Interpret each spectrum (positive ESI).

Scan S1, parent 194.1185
58.066/13 [C3H8N+];
76.040/67 [C2H6NO2+];
89.060/8;
91.054/100 [C7H7+];
92.058/6;
126.972/6;
130.017/5;
135.044/52 [C8H7O2+ (C3H9N lost)];
149.108/4;
172.978/6;
177.103/4;
194.118/86 [C11H16NO2+ precursor]
Identity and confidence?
Composition C11H16NO2+; not identified further. Confidence 1.00. Retention 3.4 min.

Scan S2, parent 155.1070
57.034/100 [C3H5O+ (C6H10O lost)];
95.086/15 [C7H11+ (C2H4O2 lost)];
97.065/12 [C6H9O+ (C3H6O lost)];
113.096/61 [C7H13O+ (C2H2O lost)];
113.964/13;
114.100/6;
149.962/4;
155.107/9 [C9H15O2+ precursor]
Best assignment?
C9H15O2+; most likely C9H14O2 as [M+H]+. No structure assigned. Likely class: Organooxygen compounds. Confidence 0.92. Retention 3.2 min.
Possible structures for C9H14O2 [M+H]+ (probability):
non-3-ene-2,7-dione, CCC(=O)CCC=CC(C)=O 0.26
4-methyloct-3-ene-2,6-dione, CCC(=O)CC(C)=CC(C)=O 0.15
4-methyloct-4-ene-3,6-dione, CCC(=O)C=C(C)C(=O)CC 0.05
not listed 0.54

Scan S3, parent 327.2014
89.060/35 [C4H9O2+];
133.086/18 [C6H13O3+];
134.048/24;
149.071/9;
247.119/100 [C11H19O6+ (C3H12O2 lost)];
248.123/15
Which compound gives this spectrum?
heptaethylene glycol, OCCOCCOCCOCCOCCOCCOCCO; C14H30O8, [M+H]+. No standard was run. Likely class: Organooxygen compounds. Confidence 0.90. Retention 3.0 min.
Possible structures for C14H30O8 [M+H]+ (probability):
heptaethylene glycol, OCCOCCOCCOCCOCCOCCOCCO 0.90
not listed 0.10

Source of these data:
Organism: Rattus norvegicus
Acquired on: Q Exactive
Sex: male
Study: Nicotine Feeding Response Metabolomics
